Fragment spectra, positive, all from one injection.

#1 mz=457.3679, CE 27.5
• 95.0861, 100.0 = C7H11+
• 411.3629, 90.6 = C29H47O+ (loss of CH2O2)
• 107.0860, 74.8 = C8H11+
• 119.0859, 70.7 = C9H11+
• 121.1014, 59.9 = C9H13+
• 81.0706, 58.5 = C6H9+
• 109.1016, 52.0 = C8H13+
• 93.0706, 50.9 = C7H9+
• 135.1169, 49.1 = C10H15+
• 133.1016, 47.5 = C10H13+
-> C30H49O3+; most likely C30H48O3 as [M+H]+. No structure assigned. Likely class: Prenol lipids.
Possible structures for C30H48O3 [M+H]+ (probability): Oleanolic acid, CC1(C)CCC2(C(=O)O)CCC3(C)C(=CCC4C5(C)CCC(O)C(C)(C)C5CCC43C)C2C1, p=30%; Ursolic acid, CC1CCC2(C(=O)O)CCC3(C)C(=CCC4C5(C)CCC(O)C(C)(C)C5CCC43C)C2C1C, p=15%; CC(C)=C1CCC2(C(=O)O)CCC3(C)C(CCC4C5(C)CCC(O)C(C)(C)C5CCC43C)C12, p=8%; 28-oxoallobetulin, CC1(C)CCC23CCC4(C)C(CCC5C6(C)CCC(O)C(C)(C)C6CCC54C)C2C1OC3=O, p=4%; Maprounic acid, CC1(C)CCC2(C(=O)O)CC=C3C(C)(CCC4C3(C)CCC3C(C)(C)C(O)CCC43C)C2C1, p=3%; other, p=40%

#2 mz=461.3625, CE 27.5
• 443.3530, 100.0 = C29H47O3+ (loss of H2O)
• 95.0860, 35.2 = C7H11+
• 107.0860, 33.5 = C8H11+
• 81.0706, 30.7 = C6H9+
• 119.0858, 29.2 = C9H11+
• 93.0705, 28.1 = C7H9+
• 133.1014, 28.0 = C10H13+
• 121.1014, 23.6 = C9H13+
• 135.1170, 23.2 = C10H15+
• 425.3426, 22.1 = C29H45O2+ (loss of 2 H2O)
-> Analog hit: Panaxatriol | CC1(C)CCCC(C)(C2CCC3(C)C2C(O)CC2C4(C)CCC(O)C(C)(C)C4C(O)CC23C)O1 | [M+H-H2O]+ | delta +1.9793 | +O -CH2. 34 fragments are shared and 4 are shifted. Ion formula C29H49O4+. The link is tentative.

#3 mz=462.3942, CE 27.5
• 445.3682, 100.0 = C29H49O3+ (loss of NH3)
• 427.3574, 83.6 = C29H47O2+ (loss of H2O + NH3)
• 95.0861, 80.7 = C7H11+
• 109.1016, 49.9 = C8H13+
• 81.0706, 49.8 = C6H9+
• 107.0859, 46.7 = C8H11+
• 409.3468, 44.1 = C29H45O+ (loss of 2 H2O + NH3)
• 133.1013, 41.6 = C10H13+
• 147.1169, 32.7 = C11H15+
• 119.0859, 32.2 = C9H11+
-> Ion formula C29H52NO3+; adduct and structure open.

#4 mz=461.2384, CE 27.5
• 85.0291, 100.0 = C4H5O2+
• 127.0392, 74.1 = C6H7O3+
• 177.1639, 69.4 = C13H21+
• 195.1745, 68.3 = C13H23O+
• 69.0343, 61.3 = C4H5O+
• 213.1850, 48.8 = C13H25O2+
• 95.0861, 45.4 = C7H11+
• 69.0707, 45.3 = C5H9+
• 109.0288, 43.1 = C6H5O2+
• 81.0342, 40.6 = C5H5O+
-> Ion formula C22H37O10+; adduct and structure open.

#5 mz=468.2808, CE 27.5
• 85.0290, 100.0 = C4H5O2+
• 73.0292, 80.3 = C3H5O2+
• 97.0289, 63.3 = C5H5O2+
• 83.0861, 45.3 = C6H11+
• 69.0343, 41.5 = C4H5O+
• 145.0496, 37.2 = C6H9O4+
• 157.1589, 37.0 = C10H21O+
• 133.0496, 35.4 = C5H9O4+
• 127.0392, 31.3 = C6H7O3+
• 115.0393, 31.2 = C5H7O3+
-> C21H42NO10+; most likely C21H38O10 as [M+NH4]+. No structure assigned.
Possible structures for C21H38O10 [M+NH4]+ (probability): CC(C)=CCCC(C)CCOC1OC(COC2OCC(O)C(O)C2O)C(O)C(O)C1O, p=17%; other, p=83%

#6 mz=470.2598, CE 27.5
• 159.1380, 100.0 = C9H19O2+
• 123.1171, 56.3 = C9H15+
• 141.1274, 41.6 = C9H17O+
• 81.0705, 27.5 = C6H9+
• 73.0291, 26.2 = C3H5O2+
• 85.0291, 21.6 = C4H5O2+
• 83.0862, 20.4 = C6H11+
• 97.0290, 18.7 = C5H5O2+
• 98.9758, 16.0
• 265.1183, 14.1
-> C20H40NO11+; most likely C20H36O11 as [M+NH4]+. No structure assigned. Likely class: Fatty Acyls.

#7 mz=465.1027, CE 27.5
• 303.0500, 100.0 = C15H11O7+
• 85.0291, 11.2 = C4H5O2+
• 153.0181, 5.1 = C7H5O4+
• 229.0496, 5.0 = C13H9O4+
• 137.0236, 4.9 = C7H5O3+
• 69.0343, 3.7 = C4H5O+
• 97.0286, 3.7 = C5H5O2+
• 257.0446, 3.4 = C14H9O5+
• 304.0539, 3.4
-> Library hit: Hyperoside; C21H20O12; [M+H]+; O=c1c(OC2OC(CO)C(O)C(O)C2O)c(-c2ccc(O)c(O)c2)oc2cc(O)cc(O)c12. Alternative with the same formula: Isoquercitroside (O=c1c(OC2OC(C(O)CO)C(O)C2O)c(-c2ccc(O)c(O)c2)oc2cc(O)cc(O)c12). Class: Phenylpropanoids and polyketides > Flavonoids.

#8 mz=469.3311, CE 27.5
• 469.3362, 100.0 = C30H45O4+ (precursor)
• 119.0857, 86.3 = C9H11+
• 405.3153, 70.1
• 95.0860, 65.2 = C7H11+
• 107.0859, 59.0 = C8H11+
• 423.3271, 56.3 = C29H43O2+ (loss of CH2O2)
• 145.1011, 53.5 = C11H13+
• 133.1012, 51.6 = C10H13+
• 451.3240, 49.3
• 105.0704, 47.7 = C8H9+
-> [M+H]+ of C30H44O4; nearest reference CC1(C(=O)O)CCC2(C)CCC3(C)C(=C2C1)CC(=O)C1C2(C)CCC(=O)C(C)(C)C2CCC13C, or a close isomer.

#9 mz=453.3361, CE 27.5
• 119.0858, 100.0 = C9H11+
• 453.3371, 92.5 = C30H45O3+ (precursor)
• 95.0861, 92.0 = C7H11+
• 189.1638, 75.9 = C14H21+
• 107.0860, 69.0 = C8H11+
• 191.1795, 66.9 = C14H23+
• 105.0703, 60.6 = C8H9+
• 159.1169, 58.3 = C12H15+
• 133.1013, 53.5 = C10H13+
• 121.1015, 53.1 = C9H13+
-> Ion formula C30H45O3+; adduct and structure open. Likely class: Prenol lipids.

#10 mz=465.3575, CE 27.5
• 153.0546, 100.0 = C8H9O3+
• 199.0602, 91.2 = C9H11O5+
• 465.3577, 64.4 = C28H49O5+ (precursor)
• 57.0708, 22.9 = C4H9+
• 71.0863, 19.8 = C5H11+
• 69.0707, 15.6 = C5H9+
• 111.0443, 14.5 = C6H7O2+
• 125.0598, 13.5 = C7H9O2+
• 125.0235, 13.3 = C6H5O3+
• 181.0498, 13.3 = C9H9O4+
-> Ion formula C28H49O5+; adduct and structure open.

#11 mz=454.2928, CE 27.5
• 313.2738, 100.0 = C19H37O3+
• 62.0609, 25.5 = C2H8NO+
• 57.0708, 22.1 = C4H9+
• 71.0863, 16.1 = C5H11+
• 95.0860, 13.2 = C7H11+
• 282.2790, 10.0 = C18H36NO+
• 85.1019, 7.8 = C6H13+
• 81.0706, 7.7 = C6H9+
• 155.0102, 7.3 = C3H8O5P+
• 69.0709, 6.2 = C5H9+
-> Fragments are those of a lysophosphatidylethanolamine. Mass fits LPE 16:0, C21H44NO7P, as [M+H]+.

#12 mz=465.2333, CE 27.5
• 153.1275, 100.0 = C10H17O+
• 135.1170, 21.1 = C10H15+
• 81.0706, 19.0 = C6H9+
• 85.0291, 16.5 = C4H5O2+
• 71.0499, 14.2 = C4H7O+
• 93.0705, 12.7 = C7H9+
• 97.0289, 11.0 = C5H5O2+
• 107.0860, 10.8 = C8H11+
• 69.0343, 8.4 = C4H5O+
• 73.0292, 6.1 = C3H5O2+
-> Ion formula C21H37O11+; adduct and structure open.

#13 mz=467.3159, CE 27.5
• 467.3165, 100.0 = C30H43O4+ (precursor)
• 95.0861, 56.0 = C7H11+
• 107.0859, 42.6 = C8H11+
• 119.0859, 41.3 = C9H11+
• 81.0706, 37.3 = C6H9+
• 105.0703, 37.1 = C8H9+
• 93.0705, 35.5 = C7H9+
• 159.1170, 34.3 = C12H15+
• 421.3098, 33.0 = C29H41O2+ (loss of CH2O2)
• 109.1016, 32.7 = C8H13+
-> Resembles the [M+H-H2O]+ spectrum of enoxolone (CC1(C(=O)O)CCC2(C)CCC3(C)C(=CC(=O)C4C5(C)CCC(O)C(C)(C)C5CCC43C)C2C1, m/z 453.3363); the precursor differs by +O -H2. (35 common, 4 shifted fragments) Ion formula C30H43O4+. Probably CH2 oxidized to a carbonyl; the site is not known. The formula is firmer than the structure.

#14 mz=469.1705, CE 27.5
• 183.0654, 100.0 = C9H11O4+
• 123.0443, 76.4 = C7H7O2+
• 95.0497, 67.5 = C6H7O+
• 155.0703, 43.8 = C8H11O3+
• 181.0495, 27.0 = C9H9O4+
• 225.0758, 23.1 = C11H13O5+
• 167.0704, 21.2 = C9H11O3+
• 140.0468, 20.2 = C7H8O3+•
• 469.1651, 18.3
• 53.0395, 10.8 = C4H5+
-> C22H29O11+; most likely C22H28O11 as [M+H]+. No structure assigned.

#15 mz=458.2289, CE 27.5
• 136.0758, 100.0 = C8H10NO+
• 152.0707, 48.3 = C8H10NO2+
• 170.0813, 43.2 = C8H12NO3+
• 154.0863, 34.3 = C8H12NO2+
• 124.0759, 20.6 = C7H10NO+
• 86.0971, 10.6 = C5H12N+
• 122.0603, 8.2 = C7H8NO+
• 84.0814, 5.5 = C5H10N+
• 305.1496, 4.9 = C16H21N2O4+
• 93.0704, 4.2 = C7H9+
-> Best formula C24H31N3O6 as [M+H]+; not identified further.

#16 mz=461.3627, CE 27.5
• 443.3524, 100.0 = C29H47O3+ (loss of H2O)
• 133.1014, 21.9 = C10H13+
• 147.1170, 21.4 = C11H15+
• 95.0861, 18.1 = C7H11+
• 119.0857, 18.1 = C9H11+
• 107.0860, 17.5 = C8H11+
• 135.1170, 13.9 = C10H15+
• 81.0707, 13.5 = C6H9+
• 121.1015, 12.9 = C9H13+
• 93.0705, 12.8 = C7H9+
-> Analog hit: a known compound | CCOC(=O)CCC(C)C1CCC2C3CCC4CC(O)CCC4(C)C3CC(O)C12C | [M+H-H2O]+ | delta +58.0419 | +C3H6O. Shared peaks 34, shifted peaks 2. That gives C29H49O4+. The scaffold is a hypothesis.

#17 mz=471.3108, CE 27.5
• 119.0858, 100.0 = C9H11+
• 105.0703, 74.2 = C8H9+
• 235.1329, 67.6 = C14H19O3+
• 107.0859, 53.4 = C8H11+
• 81.0706, 49.0 = C6H9+
• 147.1170, 48.0 = C11H15+
• 161.1328, 42.0 = C12H17+
• 95.0861, 41.1 = C7H11+
• 205.1588, 40.4 = C14H21O+
• 145.1012, 37.9 = C11H13+
-> Ion formula C29H43O5+; adduct and structure open.

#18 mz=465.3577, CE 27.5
• 153.0547, 100.0 = C8H9O3+
• 199.0603, 91.0 = C9H11O5+
• 465.3579, 51.6 = C28H49O5+ (precursor)
• 57.0708, 22.3 = C4H9+
• 71.0863, 21.0 = C5H11+
• 69.0707, 17.3 = C5H9+
• 111.0444, 16.4 = C6H7O2+
• 125.0600, 16.4 = C7H9O2+
• 181.0498, 13.4 = C9H9O4+
• 83.0862, 11.9 = C6H11+
-> Ion formula C28H49O5+; adduct and structure open.

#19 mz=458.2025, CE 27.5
• 120.0810, 100.0 = C8H10N+
• 166.0864, 47.7 = C9H12NO2+
• 103.0548, 6.6 = C8H7+
-> Tentative composition C21H32NO10+. Likely class: Carboxylic acids and derivatives.

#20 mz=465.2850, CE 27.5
• 93.0705, 100.0 = C7H9+
• 465.2873, 93.1 = C26H41O7+ (precursor)
• 79.0550, 90.1 = C6H7+
• 67.0551, 88.7 = C5H7+
• 81.0706, 77.9 = C6H9+
• 211.1331, 76.9 = C12H19O3+
• 91.0548, 74.6 = C7H7+
• 193.1225, 66.3 = C12H17O2+
• 81.0342, 63.0 = C5H5O+
• 135.1170, 62.6 = C10H15+
-> Ion formula C26H41O7+; adduct and structure open.

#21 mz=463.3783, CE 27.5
• 463.3805, 100.0 = C29H51O4+ (precursor)
• 69.0707, 70.6 = C5H9+
• 177.0913, 62.0 = C11H13O2+
• 95.0861, 58.8 = C7H11+
• 93.0704, 56.0 = C7H9+
• 403.3570, 54.0 = C27H47O2+ (loss of C2H4O2)
• 139.0756, 49.9 = C8H11O2+
• 83.0863, 42.8 = C6H11+
• 445.3710, 42.6
• 55.0552, 39.8 = C4H7+
-> Ion formula C29H51O4+; adduct and structure open.

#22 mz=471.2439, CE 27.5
• 71.0499, 100.0 = C4H7O+
• 141.1274, 85.2 = C9H17O+
• 81.0706, 58.4 = C6H9+
• 159.1382, 57.5 = C9H19O2+
• 177.1487, 54.7 = C9H21O3+
• 67.0551, 25.5 = C5H7+
• 85.0291, 23.1 = C4H5O2+
• 123.1170, 18.4 = C9H15+
• 98.9758, 13.7
• 195.0657, 12.5 = C10H11O4+
-> C20H39O12+; most likely C20H38O12 as [M+H]+. No structure assigned. Likely class: Fatty Acyls.

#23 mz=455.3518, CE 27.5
• 229.1587, 100.0 = C16H21O+
• 207.1745, 99.1 = C14H23O+
• 455.3522, 87.8 = C30H47O3+ (precursor)
• 189.1639, 51.7 = C14H21+
• 233.1537, 32.4 = C15H21O2+
• 437.3419, 32.1 = C30H45O2+ (loss of H2O)
• 247.1695, 26.8 = C16H23O2+
• 119.0859, 26.5 = C9H11+
• 135.1170, 22.8 = C10H15+
• 133.1015, 20.1 = C10H13+
-> Ion formula C30H47O3+; adduct and structure open. Likely class: Prenol lipids.

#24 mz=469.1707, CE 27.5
• 183.0654, 100.0 = C9H11O4+
• 123.0443, 77.5 = C7H7O2+
• 95.0497, 69.7 = C6H7O+
• 155.0704, 47.1 = C8H11O3+
• 181.0496, 25.3 = C9H9O4+
• 140.0468, 23.1 = C7H8O3+•
• 225.0758, 21.9 = C11H13O5+
• 167.0705, 19.0 = C9H11O3+
• 53.0395, 10.1 = C4H5+
• 165.0547, 9.2 = C9H9O3+
-> C22H29O11+; most likely C22H28O11 as [M+H]+. No structure assigned.

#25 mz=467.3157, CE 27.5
• 467.3173, 100.0 = C30H43O4+ (precursor)
• 421.3103, 88.2 = C29H41O2+ (loss of CH2O2)
• 119.0859, 34.9 = C9H11+
• 107.0858, 34.6 = C8H11+
• 145.1011, 27.9 = C11H13+
• 157.1013, 27.9 = C12H13+
• 105.0703, 25.5 = C8H9+
• 133.1013, 25.4 = C10H13+
• 121.1014, 24.5 = C9H13+
• 109.1015, 22.9 = C8H13+
-> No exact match. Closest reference: enoxolone, CC1(C(=O)O)CCC2(C)CCC3(C)C(=CC(=O)C4C5(C)CCC(O)C(C)(C)C5CCC43C)C2C1 ([M+H-H2O]+ 453.3363), shifted by +13.9793 (+O -H2). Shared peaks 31, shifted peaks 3. Ion formula C30H43O4+. The link is tentative.

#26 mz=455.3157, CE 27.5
• 119.0859, 100.0 = C9H11+
• 105.0703, 92.0 = C8H9+
• 187.1482, 57.2 = C14H19+
• 95.0861, 55.9 = C7H11+
• 175.1484, 53.9 = C13H19+
• 145.1013, 50.6 = C11H13+
• 81.0706, 49.5 = C6H9+
• 131.0858, 49.2 = C10H11+
• 107.0860, 46.3 = C8H11+
• 147.1170, 44.6 = C11H15+
-> Level 3: related to the [M+H-H2O]+ ion of Asiatic Acid, CC1CCC2(C(=O)O)CCC3(C)C(=CCC4C5(C)CC(O)C(O)C(C)(CO)C5CCC43C)C2C1C, with -CH4 (-16.0313 Da). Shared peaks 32, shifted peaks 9. Ion formula C29H43O4+. The link is tentative.

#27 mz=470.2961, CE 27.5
• 85.0291, 100.0 = C4H5O2+
• 73.0292, 63.4 = C3H5O2+
• 97.0290, 51.1 = C5H5O2+
• 145.0495, 48.4 = C6H9O4+
• 69.0343, 31.7 = C4H5O+
• 127.0391, 30.2 = C6H7O3+
• 133.0497, 29.1 = C5H9O4+
• 115.0393, 26.6 = C5H7O3+
• 163.0603, 19.4 = C6H11O5+
• 57.0344, 16.4 = C3H5O+
-> C21H44NO10+; most likely C21H40O10 as [M+NH4]+. No structure assigned. Likely class: Fatty Acyls.
Possible structures for C21H40O10 [M+NH4]+ (probability): CCCCCCCCCCOC1OC(COC2OCC(O)C(O)C2O)C(O)C(O)C1O (in silico), p=15%; other, p=85%

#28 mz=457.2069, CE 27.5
• 191.1431, 100.0 = C13H19O+
• 209.1537, 36.4 = C13H21O2+
• 147.1167, 25.7 = C11H15+
• 69.0342, 20.3 = C4H5O+
• 173.1329, 16.5 = C13H17+
• 107.0859, 14.1 = C8H11+
• 121.1014, 13.7 = C9H13+
• 135.0806, 13.1 = C9H11O+
• 93.0704, 12.2 = C7H9+
• 85.0292, 11.2 = C4H5O2+
-> C22H33O10+; most likely C22H32O10 as [M+H]+. No structure assigned.
Possible structures for C22H32O10 [M+H]+ (probability): CC1=CC(=O)CC(C)(C)C1C=CC(C)OC1OC(COC(=O)CC(=O)O)C(O)C(O)C1O (in silico), p=14%; other, p=86%

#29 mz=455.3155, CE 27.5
• 119.0858, 100.0 = C9H11+
• 105.0703, 82.1 = C8H9+
• 95.0860, 59.7 = C7H11+
• 175.1482, 59.0 = C13H19+
• 173.1328, 56.9 = C13H17+
• 133.1013, 54.6 = C10H13+
• 107.0859, 50.9 = C8H11+
• 81.0706, 47.4 = C6H9+
• 189.1640, 45.8 = C14H21+
• 121.1014, 40.6 = C9H13+
-> Level 3: related to the [M+H-H2O]+ ion of enoxolone, CC1(C(=O)O)CCC2(C)CCC3(C)C(=CC(=O)C4C5(C)CCC(O)C(C)(C)C5CCC43C)C2C1, with +O -CH2 (+1.9793 Da). 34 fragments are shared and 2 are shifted. Ion formula C29H43O4+. The formula is firmer than the structure.

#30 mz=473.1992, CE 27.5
• 473.1996, 100.0 = C20H34NaO11+ (precursor)
• 311.1466, 13.1 = C14H24NaO6+
• 203.0529, 5.2 = C6H12NaO6+
• 249.1467, 4.2 = C13H22NaO3+
• 293.1351, 1.2
• 411.1997, 1.1 = C19H32NaO8+ (loss of CH2O3)
• 101.0089, 0.5
• 143.0315, 0.5
• 228.8835, 0.5
• 251.1251, 0.5
-> C20H34NaO11+; most likely C20H34O11 as [M+Na]+. No structure assigned.
Possible structures for C20H34O11 [M+Na]+ (probability): CC(CC=CCC(C)C(CC(=O)O)OC1OC(CO)C(O)C(O)C1O)C(O)CC(=O)O, p=10%; other, p=90%

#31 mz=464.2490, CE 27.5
• 85.0291, 100.0 = C4H5O2+
• 303.0498, 81.1
• 73.0292, 52.5 = C3H5O2+
• 145.0495, 49.9 = C6H9O4+
• 93.0704, 48.2 = C7H9+
• 97.0289, 47.8 = C5H5O2+
• 107.0860, 33.5 = C8H11+
• 69.0343, 31.6 = C4H5O+
• 85.0654, 30.2 = C5H9O+
• 135.1171, 29.6 = C10H15+
-> C21H38NO10+; most likely C21H34O10 as [M+NH4]+. No structure assigned. Likely class: Prenol lipids.
Possible structures for C21H34O10 [M+NH4]+ (probability): CC1(C)C2CC=C(COC3OC(COC4OCC(O)C(O)C4O)C(O)C(O)C3O)C1C2, p=15%; CC1(C)C2CC=C(COC3OC(COC4OC(CO)C(O)C4O)C(O)C(O)C3O)C1C2, p=9%; C=C(C)C1CC=C(COC2OC(COC3OCC(O)C(O)C3O)C(O)C(O)C2O)CC1 (in silico), p=6%; C=C1C(OC2OC(COC3OCC(O)C(O)C3O)C(O)C(O)C2O)CC2CC1C2(C)C, p=3%; other, p=67%

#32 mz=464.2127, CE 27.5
• 85.0291, 100.0 = C4H5O2+
• 145.0497, 53.1 = C6H9O4+
• 127.0393, 25.8 = C6H7O3+
• 97.0290, 23.2 = C5H5O2+
• 163.0603, 19.4 = C6H11O5+
• 69.0344, 15.8 = C4H5O+
• 303.0495, 10.0
• 61.0293, 8.3 = C2H5O2+
• 109.0290, 7.9 = C6H5O2+
• 105.0701, 7.0 = C8H9+
-> C20H34NO11+; most likely C20H30O11 as [M+NH4]+. No structure assigned. Likely class: Organooxygen compounds.
Possible structures for C20H30O11 [M+NH4]+ (probability): OCC1OC(OCC2OC(OCCc3ccccc3)C(O)C(O)C2O)C(O)C(O)C1O, p=13%; Phenethyl sophoroside, OCC1OC(OC2C(OCCc3ccccc3)OC(CO)C(O)C2O)C(O)C(O)C1O, p=7%; other, p=80%

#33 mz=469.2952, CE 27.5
• 119.0859, 100.0 = C9H11+
• 235.1328, 71.2 = C14H19O3+
• 105.0704, 63.2 = C8H9+
• 145.1014, 50.4 = C11H13+
• 159.1171, 48.0 = C12H15+
• 107.0860, 47.2 = C8H11+
• 93.0705, 41.5 = C7H9+
• 131.0858, 40.3 = C10H11+
• 161.1327, 40.3 = C12H17+
• 173.1328, 40.0 = C13H17+
-> Ion formula C29H41O5+; adduct and structure open.

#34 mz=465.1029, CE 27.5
• 303.0499, 100.0 = C15H11O7+
• 85.0291, 10.5 = C4H5O2+
• 229.0496, 5.3 = C13H9O4+
• 153.0183, 4.7 = C7H5O4+
• 97.0290, 4.0 = C5H5O2+
• 137.0235, 3.9 = C7H5O3+
• 69.0343, 3.4 = C4H5O+
-> C21H20O12, seen as [M+H]+. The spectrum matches Hyperoside, c1cc(O)c(O)cc1-c1oc2cc(O)cc(O)c2c(=O)c1OC1OC(CO)C(O)C(O)C1O (MSI level 2). The isomer Isoquercitroside (O=c1c(OC2OC(C(O)CO)C(O)C2O)c(-c2ccc(O)c(O)c2)oc2cc(O)cc(O)c12) fits about as well. (Phenylpropanoids and polyketides / Flavonoids).

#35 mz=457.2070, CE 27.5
• 191.1431, 100.0 = C13H19O+
• 209.1534, 38.5 = C13H21O2+
• 147.1169, 22.7 = C11H15+
• 69.0343, 17.8 = C4H5O+
• 107.0860, 15.4 = C8H11+
• 69.0707, 13.7 = C5H9+
• 173.1327, 13.5 = C13H17+
• 121.1015, 12.9 = C9H13+
• 93.0705, 12.5 = C7H9+
• 413.1769, 11.3
-> C22H33O10+; most likely C22H32O10 as [M+H]+. No structure assigned.
Possible structures for C22H32O10 [M+H]+ (probability): CC1=CC(=O)CC(C)(C)C1C=CC(C)OC1OC(COC(=O)CC(=O)O)C(O)C(O)C1O (in silico), p=14%; other, p=86%

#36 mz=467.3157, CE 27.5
• 467.3162, 100.0 = C30H43O4+ (precursor)
• 119.0858, 53.0 = C9H11+
• 95.0860, 52.2 = C7H11+
• 449.3055, 51.9 = C30H41O3+ (loss of H2O)
• 107.0859, 50.4 = C8H11+
• 159.1169, 40.5 = C12H15+
• 145.1013, 37.7 = C11H13+
• 105.0703, 36.3 = C8H9+
• 133.1012, 33.5 = C10H13+
• 121.1014, 33.3 = C9H13+
-> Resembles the [M+H-H2O]+ spectrum of Asiatic Acid (CC1CCC2(C(=O)O)CCC3(C)C(=CCC4C5(C)CC(O)C(O)C(C)(CO)C5CCC43C)C2C1C, m/z 471.3469); the precursor differs by -H4. (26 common, 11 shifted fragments) That gives C30H43O4+. The scaffold is a hypothesis.

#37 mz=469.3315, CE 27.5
• 469.3322, 100.0 = C30H45O4+ (precursor)
• 201.1275, 90.1 = C14H17O+
• 423.3259, 84.0 = C29H43O2+ (loss of CH2O2)
• 159.1170, 51.9 = C12H15+
• 247.1330, 45.3
• 119.0858, 40.0 = C9H11+
• 207.1743, 34.1
• 107.0860, 32.8 = C8H11+
• 183.1169, 31.7 = C14H15+
• 145.1012, 30.7 = C11H13+
-> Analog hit: enoxolone | CC1(C(=O)O)CCC2(C)CCC3(C)C(=CC(=O)C4C5(C)CCC(O)C(C)(C)C5CCC43C)C2C1 | [M+H-H2O]+ | delta +15.9949 | +O. 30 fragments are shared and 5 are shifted. Ion formula C30H45O4+. Treat the relationship as a lead only.

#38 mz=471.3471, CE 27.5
• 471.3472, 100.0 = C30H47O4+ (precursor)
• 189.1638, 13.4 = C14H21+
• 119.0858, 11.8 = C9H11+
• 107.0860, 10.4 = C8H11+
• 95.0861, 9.4 = C7H11+
• 105.0703, 8.1 = C8H9+
• 175.1481, 7.3 = C13H19+
• 81.0706, 6.8 = C6H9+
• 425.3423, 6.8
• 133.1013, 6.7 = C10H13+
-> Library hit: enoxolone; C30H46O4; [M+H]+; C12(C)CCC(C)(C(=O)O)CC1C1=CC(=O)C3C4(C)CCC(O)C(C)(C)C4CCC3(C)C1(C)CC2. The spectrum does not separate it from CC1(C(=O)O)CCC2(C)CCC3(C)C(=C2C1)CC(=O)C1C2(C)CCC(O)C(C)(C)C2CCC13C. Compound class: Prenol lipids.

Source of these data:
Source given for the study: Ilex latifolia
Acquired on: Q Exactive
Project: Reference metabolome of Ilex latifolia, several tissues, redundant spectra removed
